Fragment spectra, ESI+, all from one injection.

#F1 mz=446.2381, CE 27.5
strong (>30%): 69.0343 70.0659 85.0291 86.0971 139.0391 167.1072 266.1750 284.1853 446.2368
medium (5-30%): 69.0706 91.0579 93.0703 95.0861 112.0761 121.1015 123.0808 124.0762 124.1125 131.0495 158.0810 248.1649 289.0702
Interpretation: Composition C21H36NO9+; not identified further.
Annotated peaks: 446.2368: C21H36NO9+ (precursor); 284.1853: C15H26NO4+; 266.1750: C15H24NO3+; 248.1649: C15H22NO2+; 167.1072: C10H15O2+; 158.0810: C7H12NO3+; 139.0391: C7H7O3+; 131.0495: C9H7O+; 124.1125: C8H14N+; 124.0762: C7H10NO+; 123.0808: C8H11O+; 121.1015: C9H13+; 112.0761: C6H10NO+; 95.0861: C7H11+; 93.0703: C7H9+; 86.0971: C5H12N+; 85.0291: C4H5O2+; 70.0659: C4H8N+; 69.0706: C5H9+; 69.0343: C4H5O+

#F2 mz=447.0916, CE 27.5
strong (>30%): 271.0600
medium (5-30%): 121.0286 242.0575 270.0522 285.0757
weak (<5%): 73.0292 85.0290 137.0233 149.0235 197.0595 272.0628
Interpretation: Tentative composition C21H19O11+.
Annotated peaks: 285.0757: C16H13O5+; 271.0600: C15H11O5+; 270.0522: C15H10O5+•; 137.0233: C7H5O3+; 121.0286: C7H5O2+; 85.0290: C4H5O2+

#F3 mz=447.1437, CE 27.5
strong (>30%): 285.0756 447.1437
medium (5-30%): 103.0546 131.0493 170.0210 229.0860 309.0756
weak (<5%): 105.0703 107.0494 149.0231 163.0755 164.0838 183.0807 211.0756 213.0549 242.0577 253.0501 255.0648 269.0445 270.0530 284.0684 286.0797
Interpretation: Tentative composition C26H23O7+.
Annotated peaks: 447.1437: C26H23O7+ (precursor); 309.0756: C18H13O5+; 285.0756: C16H13O5+; 269.0445: C15H9O5+; 229.0860: C14H13O3+; 211.0756: C14H11O2+; 183.0807: C13H11O+; 170.0210: C7H6O5+•; 163.0755: C10H11O2+; 149.0231: C8H5O3+; 131.0493: C9H7O+; 103.0546: C8H7+

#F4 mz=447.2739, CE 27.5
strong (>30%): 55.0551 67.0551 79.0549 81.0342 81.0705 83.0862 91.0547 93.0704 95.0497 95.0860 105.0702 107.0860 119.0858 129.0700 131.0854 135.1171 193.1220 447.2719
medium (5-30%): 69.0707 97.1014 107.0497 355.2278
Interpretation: Composition C26H39O6+; not identified further.
Annotated peaks: 447.2719: C26H39O6+ (precursor); 355.2278: C23H31O3+; 193.1220: C12H17O2+; 135.1171: C10H15+; 131.0854: C10H11+; 129.0700: C10H9+; 119.0858: C9H11+; 107.0860: C8H11+; 107.0497: C7H7O+; 105.0702: C8H9+; 97.1014: C7H13+; 95.0860: C7H11+; 95.0497: C6H7O+; 93.0704: C7H9+; 91.0547: C7H7+; 83.0862: C6H11+; 81.0705: C6H9+; 81.0342: C5H5O+; 79.0549: C6H7+; 69.0707: C5H9+; 67.0551: C5H7+; 55.0551: C4H7+

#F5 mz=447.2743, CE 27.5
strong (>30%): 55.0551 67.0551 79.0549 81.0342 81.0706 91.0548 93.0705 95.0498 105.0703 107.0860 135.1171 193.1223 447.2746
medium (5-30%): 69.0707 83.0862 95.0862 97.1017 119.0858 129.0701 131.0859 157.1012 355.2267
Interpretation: Composition C26H39O6+; not identified further.
Annotated peaks: 447.2746: C26H39O6+ (precursor); 355.2267: C23H31O3+; 193.1223: C12H17O2+; 157.1012: C12H13+; 135.1171: C10H15+; 131.0859: C10H11+; 129.0701: C10H9+; 119.0858: C9H11+; 107.0860: C8H11+; 105.0703: C8H9+; 97.1017: C7H13+; 95.0862: C7H11+; 95.0498: C6H7O+; 93.0705: C7H9+; 91.0548: C7H7+; 83.0862: C6H11+; 81.0706: C6H9+; 81.0342: C5H5O+; 79.0549: C6H7+; 69.0707: C5H9+; 67.0551: C5H7+; 55.0551: C4H7+

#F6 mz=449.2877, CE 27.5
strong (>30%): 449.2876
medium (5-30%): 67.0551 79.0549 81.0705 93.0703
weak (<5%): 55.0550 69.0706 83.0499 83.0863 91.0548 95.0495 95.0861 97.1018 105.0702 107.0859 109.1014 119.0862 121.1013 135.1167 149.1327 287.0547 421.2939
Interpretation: Composition C26H41O6+; not identified further.
Annotated peaks: 449.2876: C26H41O6+ (precursor); 421.2939: C25H41O5+; 149.1327: C11H17+; 135.1167: C10H15+; 121.1013: C9H13+; 119.0862: C9H11+; 109.1014: C8H13+; 107.0859: C8H11+; 105.0702: C8H9+; 97.1018: C7H13+; 95.0861: C7H11+; 95.0495: C6H7O+; 93.0703: C7H9+; 91.0548: C7H7+; 83.0863: C6H11+; 83.0499: C5H7O+; 81.0705: C6H9+; 79.0549: C6H7+; 69.0706: C5H9+; 67.0551: C5H7+; 55.0550: C4H7+

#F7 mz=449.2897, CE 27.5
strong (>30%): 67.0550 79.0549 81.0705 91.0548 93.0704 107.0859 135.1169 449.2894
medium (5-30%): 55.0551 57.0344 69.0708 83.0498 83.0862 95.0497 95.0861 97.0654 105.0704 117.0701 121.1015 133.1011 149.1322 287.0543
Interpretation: Composition C26H41O6+; not identified further.
Annotated peaks: 449.2894: C26H41O6+ (precursor); 149.1322: C11H17+; 135.1169: C10H15+; 133.1011: C10H13+; 121.1015: C9H13+; 117.0701: C9H9+; 107.0859: C8H11+; 105.0704: C8H9+; 97.0654: C6H9O+; 95.0861: C7H11+; 95.0497: C6H7O+; 93.0704: C7H9+; 91.0548: C7H7+; 83.0862: C6H11+; 83.0498: C5H7O+; 81.0705: C6H9+; 79.0549: C6H7+; 69.0708: C5H9+; 67.0550: C5H7+; 57.0344: C3H5O+; 55.0551: C4H7+

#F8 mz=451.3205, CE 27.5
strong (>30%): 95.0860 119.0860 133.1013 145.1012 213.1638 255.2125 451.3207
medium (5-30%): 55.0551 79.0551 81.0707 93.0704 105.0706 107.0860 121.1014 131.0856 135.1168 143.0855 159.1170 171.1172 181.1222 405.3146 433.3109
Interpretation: Composition C30H43O3+; not identified further.
Annotated peaks: 451.3207: C30H43O3+ (precursor); 433.3109: C30H41O2+; 405.3146: C29H41O+; 213.1638: C16H21+; 181.1222: C11H17O2+; 171.1172: C13H15+; 159.1170: C12H15+; 145.1012: C11H13+; 143.0855: C11H11+; 135.1168: C10H15+; 133.1013: C10H13+; 131.0856: C10H11+; 121.1014: C9H13+; 119.0860: C9H11+; 107.0860: C8H11+; 105.0706: C8H9+; 95.0860: C7H11+; 93.0704: C7H9+; 81.0707: C6H9+; 79.0551: C6H7+; 55.0551: C4H7+

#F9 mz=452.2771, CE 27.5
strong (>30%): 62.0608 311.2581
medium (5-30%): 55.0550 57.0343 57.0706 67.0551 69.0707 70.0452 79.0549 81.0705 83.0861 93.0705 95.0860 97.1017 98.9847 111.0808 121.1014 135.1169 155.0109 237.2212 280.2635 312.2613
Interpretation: Fragments are those of a lysophosphatidylethanolamine. Mass fits LPE 16:1, C21H42NO7P, as [M+H]+.
Annotated peaks: 311.2581: C19H35O3+; 280.2635: C18H34NO+; 237.2212: C16H29O+; 155.0109: C3H8O5P+; 135.1169: C10H15+; 121.1014: C9H13+; 111.0808: C7H11O+; 98.9847: H4O4P+; 97.1017: C7H13+; 95.0860: C7H11+; 93.0705: C7H9+; 83.0861: C6H11+; 81.0705: C6H9+; 79.0549: C6H7+; 69.0707: C5H9+; 67.0551: C5H7+; 62.0608: C2H8NO+; 57.0706: C4H9+; 57.0343: C3H5O+; 55.0550: C4H7+

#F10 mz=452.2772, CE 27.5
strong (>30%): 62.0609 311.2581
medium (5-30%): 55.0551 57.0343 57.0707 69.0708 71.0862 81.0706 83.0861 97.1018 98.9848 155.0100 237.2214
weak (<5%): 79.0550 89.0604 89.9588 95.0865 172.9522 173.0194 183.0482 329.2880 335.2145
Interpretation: LPE 16:1, C21H42NO7P, [M+H]+; lysophosphatidylethanolamine by its class-specific fragments.
Annotated peaks: 311.2581: C19H35O3+; 237.2214: C16H29O+; 155.0100: C3H8O5P+; 98.9848: H4O4P+; 97.1018: C7H13+; 95.0865: C7H11+; 89.0604: C4H9O2+; 83.0861: C6H11+; 81.0706: C6H9+; 79.0550: C6H7+; 71.0862: C5H11+; 69.0708: C5H9+; 62.0609: C2H8NO+; 57.0707: C4H9+; 57.0343: C3H5O+; 55.0551: C4H7+

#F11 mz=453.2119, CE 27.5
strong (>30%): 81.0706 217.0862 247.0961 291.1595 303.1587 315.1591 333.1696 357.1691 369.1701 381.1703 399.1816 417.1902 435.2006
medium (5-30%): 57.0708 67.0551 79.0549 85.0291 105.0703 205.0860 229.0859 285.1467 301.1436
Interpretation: Likely formula C23H32O9 ([M+H]+, ion C23H33O9+).
Annotated peaks: 435.2006: C23H31O8+; 417.1902: C23H29O7+; 399.1816: C23H27O6+; 381.1703: C23H25O5+; 369.1701: C22H25O5+; 357.1691: C21H25O5+; 333.1696: C19H25O5+; 315.1591: C19H23O4+; 303.1587: C18H23O4+; 301.1436: C18H21O4+; 291.1595: C17H23O4+; 247.0961: C14H15O4+; 229.0859: C14H13O3+; 217.0862: C13H13O3+; 205.0860: C12H13O3+; 105.0703: C8H9+; 85.0291: C4H5O2+; 81.0706: C6H9+; 79.0549: C6H7+; 67.0551: C5H7+; 57.0708: C4H9+

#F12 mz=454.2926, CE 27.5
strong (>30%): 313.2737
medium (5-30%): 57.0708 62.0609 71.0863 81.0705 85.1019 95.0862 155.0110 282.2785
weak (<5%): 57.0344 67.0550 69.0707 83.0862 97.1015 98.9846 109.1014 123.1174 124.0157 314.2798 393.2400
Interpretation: LPE 16:0, C21H44NO7P, [M+H]+; lysophosphatidylethanolamine by its class-specific fragments.
Annotated peaks: 313.2737: C19H37O3+; 282.2785: C18H36NO+; 155.0110: C3H8O5P+; 95.0862: C7H11+; 85.1019: C6H13+; 81.0705: C6H9+; 71.0863: C5H11+; 69.0707: C5H9+; 67.0550: C5H7+; 62.0609: C2H8NO+; 57.0708: C4H9+; 57.0344: C3H5O+

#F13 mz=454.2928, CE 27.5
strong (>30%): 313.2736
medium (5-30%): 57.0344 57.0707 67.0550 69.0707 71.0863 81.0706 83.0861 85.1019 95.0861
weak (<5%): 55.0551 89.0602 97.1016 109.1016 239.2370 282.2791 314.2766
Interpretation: LPE 16:0, C21H44NO7P, [M+H]+; lysophosphatidylethanolamine by its class-specific fragments.
Annotated peaks: 313.2736: C19H37O3+; 109.1016: C8H13+; 95.0861: C7H11+; 85.1019: C6H13+; 83.0861: C6H11+; 81.0706: C6H9+; 71.0863: C5H11+; 69.0707: C5H9+; 67.0550: C5H7+; 57.0707: C4H9+; 57.0344: C3H5O+

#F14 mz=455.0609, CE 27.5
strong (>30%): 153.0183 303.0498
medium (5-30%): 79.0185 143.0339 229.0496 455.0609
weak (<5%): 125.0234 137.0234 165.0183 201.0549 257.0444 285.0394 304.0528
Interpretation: Composition C22H15O11+; not identified further.
Annotated peaks: 455.0609: C22H15O11+ (precursor); 303.0498: C15H11O7+; 285.0394: C15H9O6+; 257.0444: C14H9O5+; 229.0496: C13H9O4+; 153.0183: C7H5O4+; 143.0339: C6H7O4+; 137.0234: C7H5O3+; 125.0234: C6H5O3+; 79.0185: C5H3O+

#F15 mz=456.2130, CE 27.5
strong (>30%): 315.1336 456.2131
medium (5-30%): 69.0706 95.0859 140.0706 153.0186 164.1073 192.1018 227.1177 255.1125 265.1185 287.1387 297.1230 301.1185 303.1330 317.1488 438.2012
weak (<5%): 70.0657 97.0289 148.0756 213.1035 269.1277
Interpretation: Composition C24H30N3O6+; not identified further.
Annotated peaks: 456.2131: C24H30N3O6+ (precursor); 438.2012: C24H28N3O5+; 317.1488: C17H21N2O4+; 315.1336: C17H19N2O4+; 301.1185: C16H17N2O4+; 297.1230: C17H17N2O3+; 287.1387: C16H19N2O3+; 269.1277: C16H17N2O2+; 265.1185: C13H17N2O4+; 255.1125: C15H15N2O2+; 227.1177: C14H15N2O+; 192.1018: C11H14NO2+; 164.1073: C10H14NO+; 153.0186: C7H5O4+; 148.0756: C9H10NO+; 140.0706: C7H10NO2+; 97.0289: C5H5O2+; 95.0859: C7H11+; 70.0657: C4H8N+; 69.0706: C5H9+

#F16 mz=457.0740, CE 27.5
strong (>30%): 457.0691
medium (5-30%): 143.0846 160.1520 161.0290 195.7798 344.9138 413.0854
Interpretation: Not annotated.

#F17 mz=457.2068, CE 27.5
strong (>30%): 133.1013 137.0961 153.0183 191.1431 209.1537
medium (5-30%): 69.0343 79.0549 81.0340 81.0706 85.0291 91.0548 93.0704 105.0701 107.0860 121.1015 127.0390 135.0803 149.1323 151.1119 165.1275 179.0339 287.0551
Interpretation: Likely formula C22H32O10 ([M+H]+, ion C22H33O10+). Likely class: Fatty Acyls.
Annotated peaks: 209.1537: C13H21O2+; 191.1431: C13H19O+; 179.0339: C9H7O4+; 165.1275: C11H17O+; 153.0183: C7H5O4+; 151.1119: C10H15O+; 149.1323: C11H17+; 137.0961: C9H13O+; 135.0803: C9H11O+; 133.1013: C10H13+; 127.0390: C6H7O3+; 121.1015: C9H13+; 107.0860: C8H11+; 105.0701: C8H9+; 93.0704: C7H9+; 91.0548: C7H7+; 85.0291: C4H5O2+; 81.0706: C6H9+; 81.0340: C5H5O+; 79.0549: C6H7+; 69.0343: C4H5O+
Possible structures for C22H32O10 [M+H]+ (probability): 21% CC1=CC(=O)CC(C)(C)C1C=CC(C)OC1OC(COC(=O)CC(=O)O)C(O)C(O)C1O (in silico); 79% none of these

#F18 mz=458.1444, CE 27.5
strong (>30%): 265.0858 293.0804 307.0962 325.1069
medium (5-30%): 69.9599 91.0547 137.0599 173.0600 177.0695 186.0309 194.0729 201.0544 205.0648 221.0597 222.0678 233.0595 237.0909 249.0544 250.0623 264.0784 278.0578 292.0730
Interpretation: Composition C23H24NO9+; not identified further. Likely class: Stilbenes.
Annotated peaks: 325.1069: C19H17O5+; 307.0962: C19H15O4+; 293.0804: C18H13O4+; 292.0730: C18H12O4+•; 278.0578: C17H10O4+•; 265.0858: C17H13O3+; 250.0623: C16H10O3+•; 249.0544: C16H9O3+; 237.0909: C16H13O2+; 233.0595: C16H9O2+; 222.0678: C15H10O2+•; 221.0597: C15H9O2+; 205.0648: C15H9O+; 201.0544: C12H9O3+; 177.0695: C14H9+; 173.0600: C11H9O2+; 137.0599: C8H9O2+; 91.0547: C7H7+

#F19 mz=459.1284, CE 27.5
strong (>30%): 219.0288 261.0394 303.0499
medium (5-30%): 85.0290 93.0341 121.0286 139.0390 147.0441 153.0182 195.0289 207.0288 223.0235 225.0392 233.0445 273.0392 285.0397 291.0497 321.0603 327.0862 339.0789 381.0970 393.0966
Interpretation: Composition C23H23O10+; not identified further.
Annotated peaks: 393.0966: C22H17O7+; 381.0970: C21H17O7+; 327.0862: C18H15O6+; 321.0603: C15H13O8+; 303.0499: C15H11O7+; 291.0497: C14H11O7+; 285.0397: C15H9O6+; 273.0392: C14H9O6+; 261.0394: C13H9O6+; 233.0445: C12H9O5+; 225.0392: C10H9O6+; 223.0235: C10H7O6+; 219.0288: C11H7O5+; 207.0288: C10H7O5+; 195.0289: C9H7O5+; 153.0182: C7H5O4+; 147.0441: C9H7O2+; 139.0390: C7H7O3+; 121.0286: C7H5O2+; 93.0341: C6H5O+; 85.0290: C4H5O2+

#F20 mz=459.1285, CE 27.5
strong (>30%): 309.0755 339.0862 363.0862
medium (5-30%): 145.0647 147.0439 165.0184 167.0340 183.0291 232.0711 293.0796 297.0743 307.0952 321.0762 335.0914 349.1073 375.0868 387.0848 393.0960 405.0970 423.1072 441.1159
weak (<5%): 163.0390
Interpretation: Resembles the [M+H-H2O]+ spectrum of Eriodictyol-7-O-glucoside (O=C1CC(c2ccc(O)c(O)c2)Oc2cc(OC3OC(CO)C(O)C(O)C3O)cc(O)c21, m/z 433.1129); the precursor differs by +C2H2. Ion formula C23H23O10+. Likely change: C2H2 more (two carbons and a double bond). Treat the relationship as a lead only.
Annotated peaks: 423.1072: C23H19O8+; 405.0970: C23H17O7+; 393.0960: C22H17O7+; 375.0868: C22H15O6+; 363.0862: C21H15O6+; 349.1073: C21H17O5+; 339.0862: C19H15O6+; 335.0914: C20H15O5+; 321.0762: C19H13O5+; 309.0755: C18H13O5+; 183.0291: C8H7O5+; 167.0340: C8H7O4+; 165.0184: C8H5O4+; 163.0390: C9H7O3+; 147.0439: C9H7O2+; 145.0647: C10H9O+

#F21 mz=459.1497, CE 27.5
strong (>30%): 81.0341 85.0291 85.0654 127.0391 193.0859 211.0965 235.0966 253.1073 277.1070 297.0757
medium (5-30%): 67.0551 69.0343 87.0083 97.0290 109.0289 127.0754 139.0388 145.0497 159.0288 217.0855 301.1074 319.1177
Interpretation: Likely formula C20H26O12 ([M+H]+, ion C20H27O12+).
Annotated peaks: 319.1177: C17H19O6+; 301.1074: C17H17O5+; 297.0757: C17H13O5+; 277.1070: C15H17O5+; 253.1073: C13H17O5+; 235.0966: C13H15O4+; 217.0855: C13H13O3+; 211.0965: C11H15O4+; 193.0859: C11H13O3+; 159.0288: C6H7O5+; 145.0497: C6H9O4+; 139.0388: C7H7O3+; 127.0754: C7H11O2+; 127.0391: C6H7O3+; 109.0289: C6H5O2+; 97.0290: C5H5O2+; 87.0083: C3H3O3+; 85.0654: C5H9O+; 85.0291: C4H5O2+; 81.0341: C5H5O+; 69.0343: C4H5O+; 67.0551: C5H7+

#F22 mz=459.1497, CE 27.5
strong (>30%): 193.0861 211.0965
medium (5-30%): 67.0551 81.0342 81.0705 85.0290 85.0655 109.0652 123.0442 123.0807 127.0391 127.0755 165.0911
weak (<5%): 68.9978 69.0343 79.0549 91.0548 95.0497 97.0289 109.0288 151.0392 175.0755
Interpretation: Composition C20H27O12+; not identified further.
Annotated peaks: 211.0965: C11H15O4+; 193.0861: C11H13O3+; 165.0911: C10H13O2+; 127.0755: C7H11O2+; 127.0391: C6H7O3+; 123.0807: C8H11O+; 123.0442: C7H7O2+; 109.0652: C7H9O+; 109.0288: C6H5O2+; 85.0655: C5H9O+; 85.0290: C4H5O2+; 81.0705: C6H9+; 81.0342: C5H5O+; 67.0551: C5H7+

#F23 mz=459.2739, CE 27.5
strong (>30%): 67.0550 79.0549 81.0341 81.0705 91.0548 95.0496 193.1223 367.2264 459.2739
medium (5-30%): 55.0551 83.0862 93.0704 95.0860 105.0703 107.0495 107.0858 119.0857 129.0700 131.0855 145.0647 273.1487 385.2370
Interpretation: Composition C27H39O6+; not identified further.
Annotated peaks: 459.2739: C27H39O6+ (precursor); 385.2370: C24H33O4+; 367.2264: C24H31O3+; 273.1487: C17H21O3+; 193.1223: C12H17O2+; 145.0647: C10H9O+; 131.0855: C10H11+; 129.0700: C10H9+; 119.0857: C9H11+; 107.0858: C8H11+; 107.0495: C7H7O+; 105.0703: C8H9+; 95.0860: C7H11+; 95.0496: C6H7O+; 93.0704: C7H9+; 91.0548: C7H7+; 83.0862: C6H11+; 81.0705: C6H9+; 81.0341: C5H5O+; 79.0549: C6H7+; 67.0550: C5H7+; 55.0551: C4H7+

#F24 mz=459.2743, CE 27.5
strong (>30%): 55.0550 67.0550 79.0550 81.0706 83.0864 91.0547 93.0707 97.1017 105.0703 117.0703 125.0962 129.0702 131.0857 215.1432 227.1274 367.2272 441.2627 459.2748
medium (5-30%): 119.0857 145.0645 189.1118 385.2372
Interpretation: Composition C27H39O6+; not identified further.
Annotated peaks: 459.2748: C27H39O6+ (precursor); 441.2627: C27H37O5+; 385.2372: C24H33O4+; 367.2272: C24H31O3+; 227.1274: C12H19O4+; 215.1432: C15H19O+; 189.1118: C9H17O4+; 145.0645: C10H9O+; 131.0857: C10H11+; 129.0702: C10H9+; 125.0962: C8H13O+; 119.0857: C9H11+; 117.0703: C9H9+; 105.0703: C8H9+; 97.1017: C7H13+; 93.0707: C7H9+; 91.0547: C7H7+; 83.0864: C6H11+; 81.0706: C6H9+; 79.0550: C6H7+; 67.0550: C5H7+; 55.0550: C4H7+

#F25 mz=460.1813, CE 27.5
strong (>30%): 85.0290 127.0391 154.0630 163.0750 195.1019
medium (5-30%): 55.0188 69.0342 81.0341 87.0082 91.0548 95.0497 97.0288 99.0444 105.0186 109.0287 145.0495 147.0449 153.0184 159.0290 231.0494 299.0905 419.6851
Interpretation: Likely formula C20H26O11 ([M+NH4]+, ion C20H30NO11+).
Annotated peaks: 231.0494: C9H11O7+; 195.1019: C11H15O3+; 163.0750: C10H11O2+; 159.0290: C6H7O5+; 154.0630: C8H10O3+•; 153.0184: C7H5O4+; 147.0449: C9H7O2+; 145.0495: C6H9O4+; 127.0391: C6H7O3+; 109.0287: C6H5O2+; 105.0186: C3H5O4+; 99.0444: C5H7O2+; 97.0288: C5H5O2+; 95.0497: C6H7O+; 91.0548: C7H7+; 87.0082: C3H3O3+; 85.0290: C4H5O2+; 81.0341: C5H5O+; 69.0342: C4H5O+; 55.0188: C3H3O+
Possible structures for C20H26O11 [M+NH4]+ (probability): 11% C=CCc1cc(OC)c(OC2OC(COC(=O)CC(=O)O)C(O)C(O)C2O)c(OC)c1 (in silico); 89% none of these

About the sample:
Source given for the study: Indigofera bungeana
Mass spectrometer: Q Exactive
Data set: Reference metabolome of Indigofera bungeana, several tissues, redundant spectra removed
